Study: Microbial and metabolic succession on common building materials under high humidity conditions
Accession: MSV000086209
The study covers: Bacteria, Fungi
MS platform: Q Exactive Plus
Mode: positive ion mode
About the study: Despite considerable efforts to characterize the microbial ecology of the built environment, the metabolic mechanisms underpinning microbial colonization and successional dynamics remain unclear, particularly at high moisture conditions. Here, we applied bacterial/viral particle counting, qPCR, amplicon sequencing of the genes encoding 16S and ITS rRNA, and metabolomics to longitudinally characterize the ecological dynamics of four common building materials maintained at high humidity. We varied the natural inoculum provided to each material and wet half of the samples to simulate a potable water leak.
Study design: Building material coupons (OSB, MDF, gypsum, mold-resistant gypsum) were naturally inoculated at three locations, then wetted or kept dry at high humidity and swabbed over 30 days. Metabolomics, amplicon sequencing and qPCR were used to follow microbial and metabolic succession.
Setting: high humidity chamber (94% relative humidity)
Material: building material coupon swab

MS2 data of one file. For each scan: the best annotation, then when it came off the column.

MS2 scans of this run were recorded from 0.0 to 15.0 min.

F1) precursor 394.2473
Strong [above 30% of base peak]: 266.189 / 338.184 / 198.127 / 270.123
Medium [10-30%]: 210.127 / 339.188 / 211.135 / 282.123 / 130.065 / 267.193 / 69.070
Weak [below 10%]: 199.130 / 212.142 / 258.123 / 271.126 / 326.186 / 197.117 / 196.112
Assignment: Likely formula C24H31N3O2 ([M+H]+, ion C24H32N3O2+). Class: Carboxylic acids and derivatives. Retention 9.8 min.
Possible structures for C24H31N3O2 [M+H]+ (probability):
  0.24 tardioxopiperazine A, C=CC(C)(C)c1[nH]c2ccc(CC=C(C)C)cc2c1CC1N=C(O)C(C)N=C1O
  0.20 C=CC(C)(C)c1[nH]c2c(CC=C(C)C)cccc2c1CC1NC(=O)C(C)NC1=O
  0.05 CC(C)=CCC12CC3C(=O)NC(C)C(=O)N3C1(CC=C(C)C)Nc1ccccc12
  0.04 CC(C)=CCN1c2ccccc2C2(CC=C(C)C)CC3C(=O)NC(C)C(=O)N3C12
  0.47 something else
Peak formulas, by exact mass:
  69.070 C5H9+
  130.065 C9H8N+
  198.127 C14H16N+
  210.127 C15H16N+
  211.135 C15H17N+•
  212.142 C15H18N+
  258.123 C14H16N3O2+
  266.189 C19H24N+
  270.123 C15H16N3O2+
  282.123 C16H16N3O2+

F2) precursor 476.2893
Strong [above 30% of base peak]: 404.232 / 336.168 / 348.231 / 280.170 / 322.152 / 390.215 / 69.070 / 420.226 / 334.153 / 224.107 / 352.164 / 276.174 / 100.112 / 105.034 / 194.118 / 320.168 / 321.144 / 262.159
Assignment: Likely formula C29H37N3O3 ([M+H]+, ion C29H38N3O3+). Retention 9.1 min.
Peak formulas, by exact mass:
  69.070 C5H9+
  100.112 C6H14N+
  105.034 C7H5O+
  194.118 C11H16NO2+
  224.107 C15H14NO+
  262.159 C19H20N+
  276.174 C20H22N+
  280.170 C19H22NO+
  348.231 C24H30NO+
  352.164 C20H22N3O3+
  404.232 C25H30N3O2+ (C4H8O lost)

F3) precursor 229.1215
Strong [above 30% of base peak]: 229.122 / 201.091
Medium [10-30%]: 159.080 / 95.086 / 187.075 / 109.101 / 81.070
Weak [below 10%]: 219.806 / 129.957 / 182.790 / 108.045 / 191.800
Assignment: Composition C15H17O2+; not identified further. Retention 9.4 min.
Peak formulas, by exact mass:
  81.070 C6H9+
  95.086 C7H11+
  109.101 C8H13+
  159.080 C11H11O+ (C4H6O lost)
  187.075 C12H11O2+ (C3H6 lost)
  201.091 C13H13O2+ (C2H4 lost)
  229.122 C15H17O2+ precursor

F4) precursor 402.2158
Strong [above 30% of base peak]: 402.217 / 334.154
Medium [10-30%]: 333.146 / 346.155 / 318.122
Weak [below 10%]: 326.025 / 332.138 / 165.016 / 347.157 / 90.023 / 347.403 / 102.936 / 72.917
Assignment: Likely formula C25H27N3O2 ([M+H]+, ion C25H28N3O2+). Retention 10.0 min.
Peak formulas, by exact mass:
  332.138 C20H18N3O2+ (C5H10 lost)
  333.146 C20H19N3O2+•
  334.154 C20H20N3O2+ (C5H8 lost)
  346.155 C21H20N3O2+ (C4H8 lost)
  402.217 C25H28N3O2+ precursor

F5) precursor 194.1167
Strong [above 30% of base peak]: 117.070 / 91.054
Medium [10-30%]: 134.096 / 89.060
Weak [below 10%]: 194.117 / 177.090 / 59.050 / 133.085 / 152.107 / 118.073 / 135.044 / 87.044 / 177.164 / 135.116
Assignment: Likely formula C11H15NO2 ([M+H]+, ion C11H16NO2+). Retention 9.0 min.
Possible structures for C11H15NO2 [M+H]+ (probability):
  0.14 (2-amino-3-phenylpropyl) acetate, CC(=O)OCC(N)Cc1ccccc1 (in silico)
  0.86 something else
Peak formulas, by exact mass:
  59.050 C3H7O+
  91.054 C7H7+
  117.070 C9H9+ (C2H7NO2 lost)
  134.096 C9H12N+ (C2H4O2 lost)
  177.090 C11H13O2+ (NH3 lost)
  194.117 C11H16NO2+ precursor

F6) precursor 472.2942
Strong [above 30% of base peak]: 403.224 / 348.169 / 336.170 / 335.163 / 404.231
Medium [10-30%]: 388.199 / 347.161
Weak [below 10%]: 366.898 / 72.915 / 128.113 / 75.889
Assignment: Likely formula C30H37N3O2 ([M+H]+, ion C30H38N3O2+). Retention 11.0 min.
Peak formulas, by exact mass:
  335.163 C20H21N3O2+•
  336.170 C20H22N3O2+
  347.161 C21H21N3O2+•
  403.224 C25H29N3O2+•
  404.231 C25H30N3O2+ (C5H8 lost)

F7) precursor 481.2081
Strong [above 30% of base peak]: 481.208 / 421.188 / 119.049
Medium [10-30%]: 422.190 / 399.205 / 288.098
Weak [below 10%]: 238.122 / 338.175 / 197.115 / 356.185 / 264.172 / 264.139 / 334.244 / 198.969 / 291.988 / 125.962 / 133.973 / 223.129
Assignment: Likely formula C28H30N2O4 ([M+Na]+, ion C28H30N2NaO4+). Another ion of the same compound would help confirm this. Retention 9.1 min.
Peak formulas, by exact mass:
  119.049 C8H7O+
  197.115 C9H18NaO3+
  238.122 C16H16NO+
  264.139 C18H18NO+
  264.172 C17H23NNa+
  338.175 C21H24NO3+
  356.185 C21H26NO4+
  399.205 C24H28N2NaO2+ (C4H2O2 lost)
  421.188 C26H26N2NaO2+ (C2H4O2 lost)
  481.208 C28H30N2NaO4+ precursor

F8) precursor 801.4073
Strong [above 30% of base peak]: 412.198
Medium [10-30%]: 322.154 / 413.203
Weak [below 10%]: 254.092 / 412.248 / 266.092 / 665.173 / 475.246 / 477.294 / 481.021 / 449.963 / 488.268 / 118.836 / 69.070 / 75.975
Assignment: Composition C48H54N6NaO4+; not identified further. Another ion of the same compound would help confirm this. Retention 9.7 min.
Peak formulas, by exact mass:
  254.092 C14H12N3O2+
  266.092 C15H12N3O2+
  322.154 C19H20N3O2+

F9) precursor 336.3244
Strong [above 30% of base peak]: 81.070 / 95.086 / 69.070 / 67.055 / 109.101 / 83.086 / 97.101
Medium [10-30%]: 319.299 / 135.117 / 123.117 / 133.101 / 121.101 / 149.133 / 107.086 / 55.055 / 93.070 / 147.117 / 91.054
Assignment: Composition C22H42NO+; not identified further. Retention 10.8 min.
Peak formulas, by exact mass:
  55.055 C4H7+
  67.055 C5H7+
  69.070 C5H9+
  81.070 C6H9+
  83.086 C6H11+
  91.054 C7H7+
  93.070 C7H9+
  95.086 C7H11+
  97.101 C7H13+
  107.086 C8H11+
  109.101 C8H13+
  121.101 C9H13+
  123.117 C9H15+
  133.101 C10H13+
  135.117 C10H15+
  147.117 C11H15+
  149.133 C11H17+
  319.299 C22H39O+ (NH3 lost)

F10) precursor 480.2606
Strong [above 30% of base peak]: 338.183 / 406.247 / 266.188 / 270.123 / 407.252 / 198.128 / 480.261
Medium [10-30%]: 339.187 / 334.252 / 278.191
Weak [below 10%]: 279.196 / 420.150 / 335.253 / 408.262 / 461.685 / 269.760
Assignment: Likely formula C29H35N3O2 ([M+Na]+, ion C29H35N3NaO2+). Another ion of the same compound would help confirm this. Retention 10.2 min.
Peak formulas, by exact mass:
  198.128 C14H16N+
  266.188 C17H25NNa+
  270.123 C15H16N3O2+
  334.252 C24H32N+
  338.183 C18H25N3NaO2+
  480.261 C29H35N3NaO2+ precursor

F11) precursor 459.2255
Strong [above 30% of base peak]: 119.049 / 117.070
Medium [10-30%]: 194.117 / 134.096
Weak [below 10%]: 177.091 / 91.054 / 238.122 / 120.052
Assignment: Composition C28H31N2O4+; not identified further. Retention 9.1 min.
Peak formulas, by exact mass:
  91.054 C7H7+
  117.070 C9H9+
  119.049 C8H7O+
  134.096 C9H12N+
  177.091 C11H13O2+
  194.117 C11H16NO2+
  238.122 C16H16NO+

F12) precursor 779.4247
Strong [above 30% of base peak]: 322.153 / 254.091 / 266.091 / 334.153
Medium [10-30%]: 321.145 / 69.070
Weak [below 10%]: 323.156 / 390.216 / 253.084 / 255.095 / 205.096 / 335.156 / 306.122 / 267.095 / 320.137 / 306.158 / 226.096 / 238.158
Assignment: Composition C48H55N6O4+; not identified further. Class: Indoles and derivatives. Retention 9.6 min.
Possible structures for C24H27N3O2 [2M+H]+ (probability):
  0.21 C=CC(C)(C)c1[nH]c2cc(CC=C(C)C)ccc2c1C=c1nc(O)c(=C)nc1O
  0.07 C=CC(C)(C)c1[nH]c2ccc(CC=C(C)C)cc2c1C=c1nc(O)c(=C)[nH]c1=O
  0.06 C=CC(C)(C)c1[nH]c2c(CC=C(C)C)cccc2c1C=c1nc(O)c(=C)[nH]c1=O
  0.66 something else
Peak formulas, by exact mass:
  69.070 C5H9+
  253.084 C12H9N6O+
  254.091 C12H10N6O+•
  321.145 C17H17N6O+
  322.153 C17H18N6O+•
  334.153 C18H18N6O+•

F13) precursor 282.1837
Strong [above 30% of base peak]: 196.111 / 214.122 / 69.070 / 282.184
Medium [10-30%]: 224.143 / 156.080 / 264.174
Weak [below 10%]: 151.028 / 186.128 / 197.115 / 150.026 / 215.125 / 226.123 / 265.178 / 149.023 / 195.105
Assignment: Likely formula C19H23NO ([M+H]+, ion C19H24NO+). Retention 9.9 min.
Possible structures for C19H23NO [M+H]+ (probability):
  0.24 C=CC(C)(C)c1[nH]c2cc(CC=C(C)C)ccc2c1C=O
  0.22 C=CC(C)(C)c1[nH]c2ccc(CC=C(C)C)cc2c1C=O
  0.04 CC(C)=CCC(C)(C=C(C)C=O)c1ccc(C)c(C#N)c1
  0.50 something else
Peak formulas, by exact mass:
  69.070 C5H9+
  156.080 C11H10N+
  186.128 C13H16N+ (C6H8O lost)
  196.111 C14H14N+ (C5H10O lost)
  214.122 C14H16NO+ (C5H8 lost)
  224.143 C16H18N+ (C3H6O lost)
  264.174 C19H22N+ (H2O lost)
  282.184 C19H24NO+ precursor

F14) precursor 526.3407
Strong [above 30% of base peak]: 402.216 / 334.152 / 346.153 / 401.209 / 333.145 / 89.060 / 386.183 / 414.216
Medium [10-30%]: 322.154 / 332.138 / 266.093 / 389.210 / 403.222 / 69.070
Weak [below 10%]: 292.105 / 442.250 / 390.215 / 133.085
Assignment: Likely formula C34H43N3O2 ([M+H]+, ion C34H44N3O2+). Retention 11.4 min.
Possible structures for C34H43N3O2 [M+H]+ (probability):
  0.13 C=CC(C)(C)c1[nH]c2c(CC=C(C)C)cc(CC=C(C)C)c(CC=C(C)C)c2c1C=c1[nH]c(=O)c(=C)[nH]c1=O (in silico)
  0.87 something else
Peak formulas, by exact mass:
  69.070 C5H9+
  266.093 C15H12N3O2+
  322.154 C19H20N3O2+
  332.138 C20H18N3O2+
  389.210 C24H27N3O2+•
  401.209 C25H27N3O2+•
  402.216 C25H28N3O2+
  442.250 C28H32N3O2+ (C6H12 lost)

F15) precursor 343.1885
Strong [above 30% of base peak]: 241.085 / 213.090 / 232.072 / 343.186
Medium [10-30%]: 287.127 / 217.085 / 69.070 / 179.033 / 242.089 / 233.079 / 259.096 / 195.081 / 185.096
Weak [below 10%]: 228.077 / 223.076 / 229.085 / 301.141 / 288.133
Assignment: Likely formula C21H26O4 ([M+H]+, ion C21H27O4+). Retention 9.5 min.
Peak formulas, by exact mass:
  69.070 C5H9+
  179.033 C9H7O4+
  185.096 C13H13O+
  195.081 C14H11O+
  213.090 C14H13O2+
  217.085 C13H13O3+
  229.085 C14H13O3+
  232.072 C13H12O4+•
  241.085 C15H13O3+
  259.096 C15H15O4+ (C6H12 lost)
  287.127 C17H19O4+ (C4H8 lost)
  343.186 C21H27O4+ precursor

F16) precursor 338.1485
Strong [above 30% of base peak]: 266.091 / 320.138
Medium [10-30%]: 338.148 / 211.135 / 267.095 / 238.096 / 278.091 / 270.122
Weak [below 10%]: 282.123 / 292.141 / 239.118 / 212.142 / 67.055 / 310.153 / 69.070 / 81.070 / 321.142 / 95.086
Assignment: Likely formula C19H19N3O3 ([M+H]+, ion C19H20N3O3+). Retention 9.2 min.
Peak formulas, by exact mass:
  67.055 C5H7+
  69.070 C5H9+
  81.070 C6H9+
  211.135 C15H17N+•
  239.118 C15H15N2O+ (C4H5NO2 lost)
  266.091 C15H12N3O2+ (C4H8O lost)
  282.123 C16H16N3O2+ (C3H4O lost)
  338.148 C19H20N3O3+ precursor

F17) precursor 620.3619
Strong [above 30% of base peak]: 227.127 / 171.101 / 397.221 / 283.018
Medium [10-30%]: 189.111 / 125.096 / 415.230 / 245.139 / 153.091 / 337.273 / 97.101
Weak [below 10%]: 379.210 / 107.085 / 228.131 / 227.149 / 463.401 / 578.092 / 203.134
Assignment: Composition C30H54NO12+; not identified further. Retention 9.1 min.
Peak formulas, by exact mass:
  97.101 C7H13+
  107.085 C8H11+
  125.096 C8H13O+
  153.091 C9H13O2+
  171.101 C9H15O3+
  189.111 C9H17O4+
  227.127 C12H19O4+
  245.139 C12H21O5+
  283.018 C7H9NO11+•
  337.273 C21H37O3+
  397.221 C21H33O7+

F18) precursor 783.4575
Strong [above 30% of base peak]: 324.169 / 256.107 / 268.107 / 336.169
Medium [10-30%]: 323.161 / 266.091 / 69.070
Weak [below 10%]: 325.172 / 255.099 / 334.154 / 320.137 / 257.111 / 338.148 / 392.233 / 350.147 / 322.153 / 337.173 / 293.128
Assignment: Composition C48H59N6O4+; not identified further. Retention 9.2 min.
Possible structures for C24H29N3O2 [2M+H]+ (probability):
  0.18 Neoechinulin D, C=CC(C)(C)c1[nH]c2cc(CC=C(C)C)ccc2c1C=C1N=C(O)C(C)N=C1O
  0.14 isoechinulin A, C=CC(C)(C)c1[nH]c2ccc(CC=C(C)C)cc2c1C=C1NC(=O)C(C)NC1=O
  0.03 variecolorin G, C=CC(C)(C)c1[nH]c2c(CC=C(C)C)cccc2c1C=C1N=C(O)C(C)N=C1O
  0.65 something else
Peak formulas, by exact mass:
  69.070 C5H9+
  255.099 C12H11N6O+
  256.107 C14H14N3O2+
  266.091 C15H12N3O2+
  268.107 C15H14N3O2+
  323.161 C17H19N6O+
  324.169 C17H20N6O+•
  334.154 C20H20N3O2+
  336.169 C18H20N6O+•
  392.233 C24H30N3O2+

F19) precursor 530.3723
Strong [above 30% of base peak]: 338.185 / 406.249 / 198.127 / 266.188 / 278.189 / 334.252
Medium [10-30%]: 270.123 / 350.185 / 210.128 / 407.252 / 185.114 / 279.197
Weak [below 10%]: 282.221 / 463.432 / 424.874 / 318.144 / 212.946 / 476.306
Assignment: Likely formula C34H47N3O2 ([M+H]+, ion C34H48N3O2+). Retention 10.9 min.
Peak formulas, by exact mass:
  198.127 C14H16N+
  210.128 C15H16N+
  270.123 C15H16N3O2+
  278.189 C20H24N+
  279.197 C20H25N+•
  282.221 C20H28N+
  334.252 C24H32N+
  338.185 C20H24N3O2+
  350.185 C21H24N3O2+
  406.249 C25H32N3O2+

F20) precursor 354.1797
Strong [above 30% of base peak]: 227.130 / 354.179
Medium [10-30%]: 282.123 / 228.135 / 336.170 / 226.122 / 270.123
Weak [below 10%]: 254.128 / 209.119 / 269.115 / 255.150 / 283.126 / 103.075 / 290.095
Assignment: Ion formula probably C20H24N3O3+. Retention 9.4 min.
Peak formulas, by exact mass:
  226.122 C15H16NO+
  227.130 C15H17NO+•
  254.128 C15H16N3O+
  270.123 C15H16N3O2+ (C5H8O lost)
  282.123 C16H16N3O2+ (C4H8O lost)
  336.170 C20H22N3O2+ (H2O lost)
  354.179 C20H24N3O3+ precursor

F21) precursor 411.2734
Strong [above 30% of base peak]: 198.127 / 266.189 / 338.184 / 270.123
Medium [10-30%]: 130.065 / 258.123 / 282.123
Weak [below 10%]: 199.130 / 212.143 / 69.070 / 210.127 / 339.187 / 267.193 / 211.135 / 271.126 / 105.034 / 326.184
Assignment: Composition C24H35N4O2+; not identified further. Another ion of the same compound would help confirm this. Retention 9.1 min.
Peak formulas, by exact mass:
  69.070 C5H9+
  130.065 C9H8N+
  198.127 C14H16N+
  210.127 C15H16N+
  212.143 C15H18N+
  258.123 C14H16N3O2+
  266.189 C19H24N+
  270.123 C15H16N3O2+
  282.123 C16H16N3O2+

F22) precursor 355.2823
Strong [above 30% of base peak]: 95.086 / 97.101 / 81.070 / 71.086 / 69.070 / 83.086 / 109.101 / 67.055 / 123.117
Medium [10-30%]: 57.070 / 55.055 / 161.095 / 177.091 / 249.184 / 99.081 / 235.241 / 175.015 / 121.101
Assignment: Composition C21H39O4+; not identified further. Retention 9.9 min.
Peak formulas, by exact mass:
  55.055 C4H7+
  57.070 C4H9+
  67.055 C5H7+
  69.070 C5H9+
  71.086 C5H11+
  81.070 C6H9+
  83.086 C6H11+
  95.086 C7H11+
  97.101 C7H13+
  99.081 C6H11O+
  109.101 C8H13+
  121.101 C9H13+
  123.117 C9H15+
  161.095 C11H13O+
  177.091 C11H13O2+
  235.241 C17H31+

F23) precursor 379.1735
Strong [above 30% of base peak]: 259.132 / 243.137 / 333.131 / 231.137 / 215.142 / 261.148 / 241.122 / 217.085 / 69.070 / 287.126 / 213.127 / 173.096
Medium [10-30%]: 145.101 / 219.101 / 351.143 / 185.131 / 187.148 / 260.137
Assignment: Likely formula C20H26O7 ([M+H]+, ion C20H27O7+). Retention 9.3 min.
Peak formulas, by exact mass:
  69.070 C5H9+
  145.101 C11H13+
  173.096 C12H13O+
  187.148 C14H19+
  213.127 C15H17O+
  215.142 C15H19O+
  217.085 C13H13O3+
  219.101 C13H15O3+
  231.137 C15H19O2+
  241.122 C16H17O2+
  259.132 C16H19O3+
  261.148 C16H21O3+
  351.143 C18H23O7+ (C2H4 lost)
